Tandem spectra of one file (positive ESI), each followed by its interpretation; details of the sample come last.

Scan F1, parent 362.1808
79.055 <121> <C6H7+>
85.029 <185> <C4H5O2+>
91.055 <406> <C7H7+>
93.070 <128> <C7H9+>
105.070 <902> <C8H9+>
117.070 <120> <C9H9+>
119.086 <1000> <C9H11+>
123.081 <570> <C8H11O+>
147.080 <351> <C10H11O+>
165.091 <369> <C10H13O2+>
Result: C16H28NO8+; most likely C16H24O8 as [M+NH4]+. No structure assigned. Energy setting: 27.5.

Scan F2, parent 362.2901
57.071 <335> <C4H9+>
70.066 <644>
71.050 <290> <C4H7O+>
88.076 <629>
114.091 <232>
132.102 <1000>
155.143 <298> <C10H19O+>
194.139 <272> <C8H20NO4+>
256.264 <544> <C16H34NO+>
344.297 <195>
Result: Composition C19H40NO5+; not identified further. Energy setting: 27.5.

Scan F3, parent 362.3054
57.071 <500> <C4H9+>
69.071 <181> <C5H9+>
74.097 <1000> <C4H12N+>
81.071 <181> <C6H9+>
95.050 <212> <C6H7O+>
95.086 <147> <C7H11+>
109.065 <234> <C7H9O+>
165.128 <873> <C11H17O+>
264.232 <265> <C17H30NO+ (C6H10O lost)>
362.301 <335>
Result: Composition C23H40NO2+; not identified further. Energy setting: 27.5.

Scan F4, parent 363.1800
69.034 <1000> <C4H5O+>
71.050 <247> <C4H7O+>
85.029 <307> <C4H5O2+>
85.065 <186> <C5H9O+>
91.055 <114> <C7H7+>
105.070 <100> <C8H9+>
131.086 <94> <C10H11+>
201.128 <86> <C14H17O+>
219.138 <334> <C14H19O2+>
363.180 <186> <C20H27O6+ precursor>
Result: Composition C20H27O6+; not identified further. Energy setting: 27.5.

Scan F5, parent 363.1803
69.034 <1000> <C4H5O+>
71.050 <264> <C4H7O+>
85.029 <174> <C4H5O2+>
85.065 <243> <C5H9O+>
91.055 <113> <C7H7+>
105.070 <74> <C8H9+>
131.086 <98> <C10H11+>
201.128 <76> <C14H17O+>
219.138 <404> <C14H19O2+>
363.180 <175> <C20H27O6+ precursor>
Result: Composition C20H27O6+; not identified further. Energy setting: 27.5.

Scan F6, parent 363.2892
67.055 <109> <C5H7+>
69.071 <164> <C5H9+>
81.071 <159> <C6H9+>
93.070 <100> <C7H9+>
95.086 <158> <C7H11+>
107.086 <93> <C8H11+>
109.065 <124> <C7H9O+>
123.081 <769> <C8H11O+>
179.143 <319> <C12H19O+>
363.289 <1000> <C23H39O3+ precursor>
Result: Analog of FA 20:3; mass difference +56.0262, +C3H4O. So [M+H]+ of C23H38O3. Treat the relationship as a lead only. Energy setting: 27.5.

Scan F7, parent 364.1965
79.055 <444> <C6H7+>
83.050 <264> <C5H7O+>
85.029 <293> <C4H5O2+>
93.071 <183> <C7H9+>
105.070 <206> <C8H9+>
107.086 <1000> <C8H11+>
111.044 <593> <C6H7O2+>
125.096 <261> <C8H13O+>
149.096 <223> <C10H13O+>
167.107 <485> <C10H15O2+>
Result: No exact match. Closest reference: 2-[2-[(Z)-pent-2-enyl]-3-[3,4,5-trihydroxy-6-(hydroxymethyl)oxan-2-yl]oxycyclopentyl]acetic acid, CCC=CCC1C(CC(=O)O)CCC1OC1OC(CO)C(O)C(O)C1O ([M+NH4]+ 392.2279), shifted by -28.0313 (-C2H4). Ion C16H30NO8+, neutral C16H26O8. The scaffold is a hypothesis. Energy setting: 27.5.

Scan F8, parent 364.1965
69.034 <75> <C4H5O+>
85.029 <97> <C4H5O2+>
91.055 <93> <C7H7+>
93.071 <1000> <C7H9+>
94.074 <46>
105.019 <42>
121.102 <370> <C9H13+>
127.039 <55> <C6H7O3+>
149.096 <333> <C10H13O+>
167.107 <233> <C10H15O2+>
Result: [M+NH4]+ of C16H26O8. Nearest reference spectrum [(2S,3R,4S,5S,6R)-3,4,5-trihydroxy-6-(hydroxymethyl)oxan-2-yl] (2E,6E)-8-hydroxy-2,6-dimethylocta-2,6-dienoate, CC(=CCO)CCC=C(C)C(=O)OC1OC(CO)C(O)C(O)C1O; the fit is partial, so an isomer is as likely. (Prenol lipids). Energy setting: 27.5.

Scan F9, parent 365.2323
81.071 <554> <C6H9+>
95.086 <552> <C7H11+>
105.070 <783> <C8H9+>
119.086 <893> <C9H11+>
131.086 <554> <C10H11+>
133.101 <500> <C10H13+>
145.101 <758> <C11H13+>
159.117 <688> <C12H15+>
189.164 <622> <C14H21+>
365.232 <1000> <C21H33O5+ precursor>
Result: Composition C21H33O5+; not identified further. Energy setting: 27.5.

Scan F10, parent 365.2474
91.055 <344> <C7H7+>
93.070 <352> <C7H9+>
95.050 <330> <C6H7O+>
105.070 <495> <C8H9+>
107.086 <312> <C8H11+>
119.086 <413> <C9H11+>
121.102 <370> <C9H13+>
143.086 <336> <C11H11+>
157.101 <333> <C12H13+>
365.247 <1000> <C25H33O2+ precursor>
Result: Composition C25H33O2+; not identified further. Energy setting: 27.5.

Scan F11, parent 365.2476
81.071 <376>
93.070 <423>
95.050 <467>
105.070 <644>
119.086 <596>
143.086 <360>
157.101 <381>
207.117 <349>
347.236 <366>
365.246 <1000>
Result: Unknown. Energy setting: 27.5.

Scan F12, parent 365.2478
81.071 <716> <C6H9+>
91.055 <607> <C7H7+>
93.070 <584> <C7H9+>
95.086 <740> <C7H11+>
105.070 <754> <C8H9+>
107.086 <633> <C8H11+>
119.086 <1000> <C9H11+>
143.086 <568> <C11H11+>
157.101 <699> <C12H13+>
185.133 <775> <C14H17+>
Result: Composition C25H33O2+; not identified further. Energy setting: 27.5.

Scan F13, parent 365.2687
57.071 <102> <C4H9+>
85.066 <59> <C5H9O+>
123.081 <64> <C8H11O+>
152.083 <44>
165.091 <163> <C10H13O2+>
263.201 <70> <C17H27O2+>
319.264 <50> <C21H35O2+ (CH2O2 lost)>
347.258 <499> <C22H35O3+ (H2O lost)>
348.262 <44>
365.269 <1000> <C22H37O4+ precursor>
Result: Composition C22H37O4+; not identified further. Energy setting: 27.5.

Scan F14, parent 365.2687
57.071 <35> <C4H9+>
81.071 <47> <C6H9+>
123.081 <45> <C8H11O+>
151.075 <47> <C9H11O2+>
152.083 <69> <C9H12O2+•>
165.091 <83> <C10H13O2+>
185.042 <66>
203.053 <132>
347.258 <233> <C22H35O3+ (H2O lost)>
365.269 <1000> <C22H37O4+ precursor>
Result: C22H37O4+; most likely C22H36O4 as [M+H]+. No structure assigned. Energy setting: 27.5.

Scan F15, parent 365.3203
81.071 <437> <C6H9+>
93.071 <307> <C7H9+>
95.086 <583> <C7H11+>
105.070 <262> <C8H9+>
107.086 <343> <C8H11+>
109.102 <355> <C8H13+>
119.086 <290> <C9H11+>
121.101 <283> <C9H13+>
161.133 <278> <C12H17+>
365.320 <1000> <C27H41+ precursor>
Result: Composition C27H41+; not identified further. Energy setting: 27.5.

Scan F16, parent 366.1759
69.034 <598> <C4H5O+>
81.034 <340> <C5H5O+>
85.029 <630> <C4H5O2+>
87.008 <388> <C3H3O3+>
97.029 <655> <C5H5O2+>
99.044 <270> <C5H7O2+>
105.018 <282> <C3H5O4+>
127.039 <1000> <C6H7O3+>
145.049 <579> <C6H9O4+>
231.050 <507>
Result: C15H28NO9+; most likely C15H24O9 as [M+NH4]+. No structure assigned. Energy setting: 27.5.
Chance of each structure for C15H24O9 [M+NH4]+: CCC=CCCOC1OC(COC(=O)CC(=O)O)C(O)C(O)C1O, p=43%; not listed, p=57%

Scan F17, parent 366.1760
69.034 <350> <C4H5O+>
81.034 <246> <C5H5O+>
85.029 <1000> <C4H5O2+>
87.008 <431> <C3H3O3+>
97.029 <284> <C5H5O2+>
105.019 <590> <C3H5O4+>
109.029 <271> <C6H5O2+>
127.039 <631> <C6H7O3+>
145.050 <300> <C6H9O4+>
231.050 <156>
Result: C15H28NO9+; most likely C15H24O9 as [M+NH4]+. No structure assigned. Energy setting: 27.5.
Chance of each structure for C15H24O9 [M+NH4]+: CCC=CCCOC1OC(COC(=O)CC(=O)O)C(O)C(O)C1O, p=43%; not listed, p=57%

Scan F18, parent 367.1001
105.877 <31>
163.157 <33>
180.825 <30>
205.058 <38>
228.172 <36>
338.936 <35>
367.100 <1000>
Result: Unknown. Energy setting: 27.5.

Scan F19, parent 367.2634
81.071 <670> <C6H9+>
91.055 <561> <C7H7+>
93.070 <818> <C7H9+>
95.086 <672> <C7H11+>
105.070 <990> <C8H9+>
107.086 <719> <C8H11+>
119.086 <1000> <C9H11+>
131.086 <619> <C10H11+>
133.101 <627> <C10H13+>
145.101 <749> <C11H13+>
Result: Composition C25H35O2+; not identified further. Class: Prenol lipids. Energy setting: 27.5.
Chance of each structure: CC(C=O)=CC=CC=C(C)C=CC=C(C)C=CC1C(C)=CC(O)CC1(C)C as [M+H]+, p=19%; CC(C=O)=CC=CC=C(C)C=CC=C(C)C=CC1(O)C(C)(C)CCCC1(C)O as [M+H-H2O]+, p=8%; not listed, p=73%

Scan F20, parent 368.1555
69.034 <352> <C4H5O+>
81.034 <223> <C5H5O+>
85.029 <1000> <C4H5O2+>
87.008 <368> <C3H3O3+>
97.029 <498> <C5H5O2+>
105.019 <601> <C3H5O4+>
109.029 <227> <C6H5O2+>
127.039 <731> <C6H7O3+>
145.050 <461> <C6H9O4+>
159.029 <156> <C6H7O5+>
Result: C14H26NO10+; most likely C14H22O10 as [M+NH4]+. No structure assigned. Energy setting: 27.5.

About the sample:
Species named by the depositors: Platycodon grandiflorus
Acquired on: Q Exactive
Title: Reference metabolome of Platycodon grandiflorus, several tissues, redundant spectra removed
